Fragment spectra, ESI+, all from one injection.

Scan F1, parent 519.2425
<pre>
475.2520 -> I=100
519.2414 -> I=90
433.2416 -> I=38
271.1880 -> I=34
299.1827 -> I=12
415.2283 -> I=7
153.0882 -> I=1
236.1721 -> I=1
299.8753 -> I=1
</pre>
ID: C22H40NaO12+; most likely C22H40O12 as [M+Na]+. No structure assigned. Elutes at 207 s.
Peaks: 271.1880: C13H28NaO4+; 299.1827: C14H28NaO5+; 433.2416: C19H38NaO9+; 475.2520: C21H40NaO10+; 519.2414: precursor

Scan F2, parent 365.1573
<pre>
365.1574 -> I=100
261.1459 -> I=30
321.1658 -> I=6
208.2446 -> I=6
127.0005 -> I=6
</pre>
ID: C17H26NaO7+; most likely C17H26O7 as [M+Na]+. No structure assigned. Elutes at 207 s.
Peaks: 127.0005: C3H4NaO4+; 261.1459: C14H22NaO3+; 365.1574: precursor

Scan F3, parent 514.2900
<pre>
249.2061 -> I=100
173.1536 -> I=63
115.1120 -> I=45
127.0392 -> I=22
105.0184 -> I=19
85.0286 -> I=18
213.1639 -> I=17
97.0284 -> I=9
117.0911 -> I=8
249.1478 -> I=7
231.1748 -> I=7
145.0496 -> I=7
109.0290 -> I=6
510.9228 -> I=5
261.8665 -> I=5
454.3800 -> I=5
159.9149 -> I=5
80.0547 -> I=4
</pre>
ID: C22H44NO12+; most likely C22H40O12 as [M+NH4]+. No structure assigned. Elutes at 208 s.
Peaks: 85.0286: C4H5O2+; 97.0284: C5H5O2+; 105.0184: C3H5O4+; 109.0290: C6H5O2+; 115.1120: C7H15O+; 117.0911: C6H13O2+; 127.0392: C6H7O3+; 145.0496: C6H9O4+; 173.1536: C10H21O2+; 213.1639: C16H21+; 231.1748: C16H23O+; 249.1478: C15H21O3+; 249.2061: C13H29O4+

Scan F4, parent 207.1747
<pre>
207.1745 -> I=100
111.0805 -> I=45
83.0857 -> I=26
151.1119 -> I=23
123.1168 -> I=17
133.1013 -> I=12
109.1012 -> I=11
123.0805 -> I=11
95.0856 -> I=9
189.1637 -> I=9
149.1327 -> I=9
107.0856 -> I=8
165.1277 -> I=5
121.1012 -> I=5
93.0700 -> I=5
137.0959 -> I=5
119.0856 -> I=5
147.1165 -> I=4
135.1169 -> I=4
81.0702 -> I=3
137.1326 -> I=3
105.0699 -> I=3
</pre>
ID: Ion formula C14H23O+; adduct and structure open. Elutes at 210 s.
Peaks: 81.0702: C6H9+; 83.0857: C6H11+; 93.0700: C7H9+; 95.0856: C7H11+; 105.0699: C8H9+; 107.0856: C8H11+; 109.1012: C8H13+; 111.0805: C7H11O+; 119.0856: C9H11+; 121.1012: C9H13+; 123.0805: C8H11O+; 123.1168: C9H15+; 133.1013: C10H13+; 135.1169: C10H15+; 137.0959: C9H13O+; 137.1326: C10H17+; 147.1165: C11H15+; 149.1327: C11H17+; 151.1119: C10H15O+; 165.1277: C11H17O+; 189.1637: C14H21+; 207.1745: precursor
Candidates for C14H22O [M+H]+, with the chance of each: CC(=O)C(C)=CC1C(C)=CCCC1(C)C: 0.08; alpha-Irone, CC(=O)C=CC1C(C)=CCC(C)C1(C)C: 0.05; not listed: 0.87

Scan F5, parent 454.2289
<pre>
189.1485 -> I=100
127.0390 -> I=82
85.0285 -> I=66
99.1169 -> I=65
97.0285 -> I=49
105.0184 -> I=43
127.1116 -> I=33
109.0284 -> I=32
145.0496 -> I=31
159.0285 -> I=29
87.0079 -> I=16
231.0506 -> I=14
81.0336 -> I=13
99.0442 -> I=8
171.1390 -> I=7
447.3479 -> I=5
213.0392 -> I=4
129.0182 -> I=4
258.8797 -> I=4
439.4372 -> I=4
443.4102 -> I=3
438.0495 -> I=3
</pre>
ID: C19H36NO11+; most likely C19H32O11 as [M+NH4]+. No structure assigned. Elutes at 212 s.
Peaks: 81.0336: C5H5O+; 85.0285: C4H5O2+; 87.0079: C3H3O3+; 97.0285: C5H5O2+; 99.0442: C5H7O2+; 99.1169: C7H15+; 105.0184: C3H5O4+; 109.0284: C6H5O2+; 127.0390: C6H7O3+; 127.1116: C8H15O+; 129.0182: C5H5O4+; 145.0496: C6H9O4+; 159.0285: C6H7O5+; 171.1390: C10H19O2+; 189.1485: C10H21O3+; 213.0392: C9H9O6+; 231.0506: C9H11O7+

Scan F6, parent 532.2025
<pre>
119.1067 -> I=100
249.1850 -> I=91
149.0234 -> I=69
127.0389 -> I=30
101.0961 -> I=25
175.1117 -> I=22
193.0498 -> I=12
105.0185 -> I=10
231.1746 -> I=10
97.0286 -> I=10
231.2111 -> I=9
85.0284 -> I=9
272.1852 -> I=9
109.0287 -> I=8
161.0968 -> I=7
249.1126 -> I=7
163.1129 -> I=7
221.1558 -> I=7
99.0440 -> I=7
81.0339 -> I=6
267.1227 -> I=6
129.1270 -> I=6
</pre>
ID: C23H34NO13+; most likely C23H30O13 as [M+NH4]+. No structure assigned. Elutes at 215 s.
Peaks: 81.0339: C5H5O+; 85.0284: C4H5O2+; 97.0286: C5H5O2+; 99.0440: C5H7O2+; 101.0961: C6H13O+; 105.0185: C3H5O4+; 109.0287: C6H5O2+; 119.1067: C6H15O2+; 127.0389: C6H7O3+; 129.1270: C8H17O+; 149.0234: C8H5O3+; 161.0968: C11H13O+; 175.1117: C12H15O+; 193.0498: C10H9O4+; 231.1746: C16H23O+; 231.2111: C17H27+; 249.1126: C14H17O4+; 249.1850: C16H25O2+; 267.1227: C14H19O5+; 272.1852: C14H26NO4+

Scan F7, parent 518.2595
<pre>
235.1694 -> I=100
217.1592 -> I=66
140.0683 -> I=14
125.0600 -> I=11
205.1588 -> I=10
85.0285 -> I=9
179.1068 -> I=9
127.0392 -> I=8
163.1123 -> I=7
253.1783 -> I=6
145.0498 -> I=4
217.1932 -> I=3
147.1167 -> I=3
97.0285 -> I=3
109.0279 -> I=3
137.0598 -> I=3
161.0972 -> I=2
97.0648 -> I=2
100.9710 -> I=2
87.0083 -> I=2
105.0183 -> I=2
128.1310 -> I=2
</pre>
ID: C24H40NO11+; most likely C24H36O11 as [M+NH4]+. No structure assigned. Elutes at 216 s.
Peaks: 85.0285: C4H5O2+; 125.0600: C7H9O2+; 127.0392: C6H7O3+; 163.1123: C11H15O+; 179.1068: C11H15O2+; 205.1588: C14H21O+; 217.1592: C15H21O+; 235.1694: C15H23O2+

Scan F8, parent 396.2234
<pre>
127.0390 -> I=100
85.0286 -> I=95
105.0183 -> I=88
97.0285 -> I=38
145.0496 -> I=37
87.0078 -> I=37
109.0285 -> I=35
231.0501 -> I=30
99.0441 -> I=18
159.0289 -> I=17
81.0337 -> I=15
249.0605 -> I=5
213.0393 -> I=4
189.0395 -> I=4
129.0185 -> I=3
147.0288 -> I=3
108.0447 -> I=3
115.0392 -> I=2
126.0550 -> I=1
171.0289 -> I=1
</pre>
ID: C17H34NO9+; most likely C17H30O9 as [M+NH4]+. No structure assigned. Likely class: Fatty Acyls. Elutes at 217 s.
Peaks: 81.0337: C5H5O+; 85.0286: C4H5O2+; 87.0078: C3H3O3+; 97.0285: C5H5O2+; 99.0441: C5H7O2+; 105.0183: C3H5O4+; 109.0285: C6H5O2+; 127.0390: C6H7O3+; 145.0496: C6H9O4+; 159.0289: C6H7O5+
Candidates for C17H30O9 [M+NH4]+, with the chance of each: CCCCCCCCOC1OC(COC(=O)CC(=O)O)C(O)C(O)C1O (in silico): 0.17; not listed: 0.83

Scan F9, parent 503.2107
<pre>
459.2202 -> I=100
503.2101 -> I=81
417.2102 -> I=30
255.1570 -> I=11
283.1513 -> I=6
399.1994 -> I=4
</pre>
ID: C21H36NaO12+; most likely C21H36O12 as [M+Na]+. No structure assigned. Elutes at 221 s.
Peaks: 255.1570: C12H24NaO4+; 283.1513: C13H24NaO5+; 417.2102: C18H34NaO9+; 459.2202: C20H36NaO10+; 503.2101: precursor

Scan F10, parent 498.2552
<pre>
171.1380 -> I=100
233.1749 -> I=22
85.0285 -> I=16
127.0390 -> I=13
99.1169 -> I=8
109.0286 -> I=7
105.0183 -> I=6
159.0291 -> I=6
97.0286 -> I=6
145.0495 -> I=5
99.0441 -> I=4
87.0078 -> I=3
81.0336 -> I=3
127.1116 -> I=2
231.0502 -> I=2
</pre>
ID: C21H40NO12+; most likely C21H36O12 as [M+NH4]+. No structure assigned. Elutes at 221 s.
Peaks: 85.0285: C4H5O2+; 97.0286: C5H5O2+; 99.1169: C7H15+; 105.0183: C3H5O4+; 109.0286: C6H5O2+; 127.0390: C6H7O3+; 145.0495: C6H9O4+; 159.0291: C6H7O5+; 171.1380: C10H19O2+; 233.1749: C12H25O4+

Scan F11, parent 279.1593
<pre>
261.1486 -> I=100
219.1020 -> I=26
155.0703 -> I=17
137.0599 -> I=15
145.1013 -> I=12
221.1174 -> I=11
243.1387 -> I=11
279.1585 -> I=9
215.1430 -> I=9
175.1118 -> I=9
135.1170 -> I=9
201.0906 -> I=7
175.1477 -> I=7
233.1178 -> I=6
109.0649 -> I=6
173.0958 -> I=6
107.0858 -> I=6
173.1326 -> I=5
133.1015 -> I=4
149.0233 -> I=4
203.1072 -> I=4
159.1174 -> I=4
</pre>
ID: Ion formula C16H23O4+; adduct and structure open. Elutes at 224 s.
Peaks: 107.0858: C8H11+; 109.0649: C7H9O+; 133.1015: C10H13+; 135.1170: C10H15+; 137.0599: C8H9O2+; 145.1013: C11H13+; 155.0703: C8H11O3+; 173.0958: C12H13O+; 173.1326: C13H17+; 175.1118: C12H15O+; 175.1477: C13H19+; 201.0906: C13H13O2+; 215.1430: C15H19O+; 219.1020: C13H15O3+; 221.1174: C13H17O3+; 233.1178: C14H17O3+; 243.1387: C16H19O2+; 261.1486: C16H21O3+; 279.1585: precursor

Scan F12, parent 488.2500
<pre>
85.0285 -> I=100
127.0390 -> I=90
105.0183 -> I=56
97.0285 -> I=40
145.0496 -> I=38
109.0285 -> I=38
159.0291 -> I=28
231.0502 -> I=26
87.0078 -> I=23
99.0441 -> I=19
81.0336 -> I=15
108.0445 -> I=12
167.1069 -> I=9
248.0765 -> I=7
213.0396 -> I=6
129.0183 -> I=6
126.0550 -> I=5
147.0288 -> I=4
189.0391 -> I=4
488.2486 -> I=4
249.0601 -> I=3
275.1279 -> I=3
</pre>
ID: C23H38NO10+; most likely C23H34O10 as [M+NH4]+. No structure assigned. Elutes at 230 s.
Peaks: 81.0336: C5H5O+; 85.0285: C4H5O2+; 87.0078: C3H3O3+; 97.0285: C5H5O2+; 99.0441: C5H7O2+; 105.0183: C3H5O4+; 109.0285: C6H5O2+; 127.0390: C6H7O3+; 129.0183: C5H5O4+; 145.0496: C6H9O4+; 147.0288: C5H7O5+; 159.0291: C6H7O5+; 167.1069: C10H15O2+; 189.0391: C7H9O6+; 213.0396: C9H9O6+; 231.0502: C9H11O7+; 248.0765: C9H14NO7+; 488.2486: precursor
Candidates for C23H34O10 [M+NH4]+, with the chance of each: CC(C)(C)c1cc(OC2OC(COC(=O)CC(=O)O)C(O)C(O)C2O)cc(C(C)(C)C)c1O (in silico): 0.10; not listed: 0.90

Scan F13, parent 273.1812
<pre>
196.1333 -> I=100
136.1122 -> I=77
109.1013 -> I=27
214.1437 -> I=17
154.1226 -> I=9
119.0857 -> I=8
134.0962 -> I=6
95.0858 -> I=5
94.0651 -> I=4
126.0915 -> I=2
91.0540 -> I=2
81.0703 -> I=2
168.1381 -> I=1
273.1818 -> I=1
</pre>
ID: C13H25N2O4+; most likely C13H21NO4 as [M+NH4]+. No structure assigned. Elutes at 230 s.
Peaks: 95.0858: C7H11+; 109.1013: C8H13+; 119.0857: C9H11+; 134.0962: C9H12N+; 136.1122: C9H14N+; 154.1226: C9H16NO+; 196.1333: C11H18NO2+; 214.1437: C11H20NO3+; 273.1818: precursor

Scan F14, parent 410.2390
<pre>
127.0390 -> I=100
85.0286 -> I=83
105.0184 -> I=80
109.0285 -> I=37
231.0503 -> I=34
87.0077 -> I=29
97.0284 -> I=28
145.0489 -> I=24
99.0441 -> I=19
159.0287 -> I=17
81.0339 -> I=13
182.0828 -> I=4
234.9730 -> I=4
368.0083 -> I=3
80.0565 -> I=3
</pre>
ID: C18H36NO9+; most likely C18H32O9 as [M+NH4]+. No structure assigned. Likely class: Fatty Acyls. Elutes at 231 s.
Peaks: 81.0339: C5H5O+; 85.0286: C4H5O2+; 87.0077: C3H3O3+; 97.0284: C5H5O2+; 99.0441: C5H7O2+; 105.0184: C3H5O4+; 109.0285: C6H5O2+; 127.0390: C6H7O3+; 145.0489: C6H9O4+; 159.0287: C6H7O5+
Candidates for C18H32O9 [M+NH4]+, with the chance of each: CCCCCCCCCOC1OC(COC(=O)CC(=O)O)C(O)C(O)C1O (in silico): 0.13; not listed: 0.87

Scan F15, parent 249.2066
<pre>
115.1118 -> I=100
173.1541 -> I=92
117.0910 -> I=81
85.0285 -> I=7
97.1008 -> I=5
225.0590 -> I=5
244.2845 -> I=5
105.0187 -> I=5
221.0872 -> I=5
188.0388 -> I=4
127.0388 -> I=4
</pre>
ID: C13H29O4+; most likely C13H28O4 as [M+H]+. No structure assigned. Likely class: Organooxygen compounds. Elutes at 236 s.
Peaks: 85.0285: C4H5O2+; 97.1008: C7H13+; 115.1118: C7H15O+; 117.0910: C6H13O2+; 173.1541: C10H21O2+
Candidates for C13H28O4 [M+H]+, with the chance of each: Tri(propylene glycol) butyl ether, CCCCOCC(C)OCC(C)OCC(C)O: 0.30; 2-[2-(2-butoxypropoxy)propoxy]propan-1-ol, CCCCOC(C)COC(C)COC(C)CO: 0.08; 1-[1-(2-butoxypropoxy)propan-2-yloxy]propan-2-ol, CCCCOC(C)COCC(C)OCC(C)O: 0.04; not listed: 0.58

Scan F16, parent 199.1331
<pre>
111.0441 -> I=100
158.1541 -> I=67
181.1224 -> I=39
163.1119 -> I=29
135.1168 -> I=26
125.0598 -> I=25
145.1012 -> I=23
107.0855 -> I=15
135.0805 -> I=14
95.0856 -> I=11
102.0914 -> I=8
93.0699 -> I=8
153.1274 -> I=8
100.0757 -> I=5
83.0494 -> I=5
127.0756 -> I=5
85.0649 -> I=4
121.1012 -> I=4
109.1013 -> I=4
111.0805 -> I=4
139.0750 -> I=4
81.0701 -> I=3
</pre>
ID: C11H19O3+; most likely C11H18O3 as [M+H]+. No structure assigned. Elutes at 238 s.
Peaks: 83.0494: C5H7O+; 85.0649: C5H9O+; 93.0699: C7H9+; 95.0856: C7H11+; 107.0855: C8H11+; 109.1013: C8H13+; 111.0441: C6H7O2+; 111.0805: C7H11O+; 121.1012: C9H13+; 125.0598: C7H9O2+; 127.0756: C7H11O2+; 135.0805: C9H11O+; 135.1168: C10H15+; 139.0750: C8H11O2+; 145.1012: C11H13+; 153.1274: C10H17O+; 163.1119: C11H15O+; 181.1224: C11H17O2+

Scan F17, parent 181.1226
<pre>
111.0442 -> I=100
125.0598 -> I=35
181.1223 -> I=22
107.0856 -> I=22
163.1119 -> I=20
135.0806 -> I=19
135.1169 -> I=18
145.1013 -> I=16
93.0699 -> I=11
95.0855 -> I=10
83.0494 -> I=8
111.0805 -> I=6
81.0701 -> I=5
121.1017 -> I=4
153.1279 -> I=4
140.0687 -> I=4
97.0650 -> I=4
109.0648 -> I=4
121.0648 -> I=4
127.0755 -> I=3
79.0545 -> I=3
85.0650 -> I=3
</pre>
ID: Ion formula C11H17O2+; adduct and structure open. May be an in-source fragment of F16. Elutes at 239 s.
Peaks: 81.0701: C6H9+; 83.0494: C5H7O+; 93.0699: C7H9+; 95.0855: C7H11+; 97.0650: C6H9O+; 107.0856: C8H11+; 111.0442: C6H7O2+; 111.0805: C7H11O+; 121.1017: C9H13+; 125.0598: C7H9O2+; 135.0806: C9H11O+; 135.1169: C10H15+; 145.1013: C11H13+; 153.1279: C10H17O+; 163.1119: C11H15O+; 181.1223: precursor

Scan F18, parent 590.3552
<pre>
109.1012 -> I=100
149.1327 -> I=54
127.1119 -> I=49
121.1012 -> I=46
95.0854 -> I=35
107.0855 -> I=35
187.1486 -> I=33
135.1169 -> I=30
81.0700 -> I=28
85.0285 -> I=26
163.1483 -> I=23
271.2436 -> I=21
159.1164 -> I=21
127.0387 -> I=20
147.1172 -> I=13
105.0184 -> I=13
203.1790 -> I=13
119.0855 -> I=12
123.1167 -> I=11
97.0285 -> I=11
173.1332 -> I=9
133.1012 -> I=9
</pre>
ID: C29H52NO11+; most likely C29H48O11 as [M+NH4]+. No structure assigned. Elutes at 242 s.
Peaks: 81.0700: C6H9+; 85.0285: C4H5O2+; 95.0854: C7H11+; 97.0285: C5H5O2+; 105.0184: C3H5O4+; 107.0855: C8H11+; 109.1012: C8H13+; 119.0855: C9H11+; 121.1012: C9H13+; 123.1167: C9H15+; 127.0387: C6H7O3+; 127.1119: C8H15O+; 133.1012: C10H13+; 135.1169: C10H15+; 147.1172: C11H15+; 149.1327: C11H17+; 159.1164: C12H15+; 163.1483: C12H19+; 173.1332: C13H17+; 187.1486: C14H19+; 203.1790: C15H23+; 271.2436: C20H31+

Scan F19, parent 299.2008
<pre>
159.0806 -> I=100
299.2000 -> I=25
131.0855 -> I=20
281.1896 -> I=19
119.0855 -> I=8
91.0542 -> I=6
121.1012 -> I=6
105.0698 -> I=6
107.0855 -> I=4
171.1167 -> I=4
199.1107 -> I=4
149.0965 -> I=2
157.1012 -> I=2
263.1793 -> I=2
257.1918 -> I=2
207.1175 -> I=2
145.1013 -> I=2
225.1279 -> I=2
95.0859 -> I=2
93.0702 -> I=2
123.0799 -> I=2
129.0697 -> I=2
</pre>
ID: Ion formula C20H27O2+; adduct and structure open. Elutes at 245 s.
Peaks: 91.0542: C7H7+; 105.0698: C8H9+; 107.0855: C8H11+; 119.0855: C9H11+; 121.1012: C9H13+; 131.0855: C10H11+; 159.0806: C11H11O+; 281.1896: C20H25O+; 299.2000: precursor

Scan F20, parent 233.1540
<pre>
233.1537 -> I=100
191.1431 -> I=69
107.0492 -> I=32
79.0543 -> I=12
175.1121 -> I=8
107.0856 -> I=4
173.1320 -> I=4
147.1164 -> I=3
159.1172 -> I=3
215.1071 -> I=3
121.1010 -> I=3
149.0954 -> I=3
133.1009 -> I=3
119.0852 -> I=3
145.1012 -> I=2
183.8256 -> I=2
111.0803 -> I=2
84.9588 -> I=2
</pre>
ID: Ion formula C15H21O2+; adduct and structure open. Elutes at 245 s.
Peaks: 79.0543: C6H7+; 107.0492: C7H7O+; 107.0856: C8H11+; 147.1164: C11H15+; 159.1172: C12H15+; 173.1320: C13H17+; 175.1121: C12H15O+; 191.1431: C13H19O+; 233.1537: precursor

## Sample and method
Species: Cucumis melo
Instrument: q-exactive
Time: 45 days plant
Treatment: untreated seeds (control)
Material: leaf
Project: Bacterized plants 2 - control and 3610
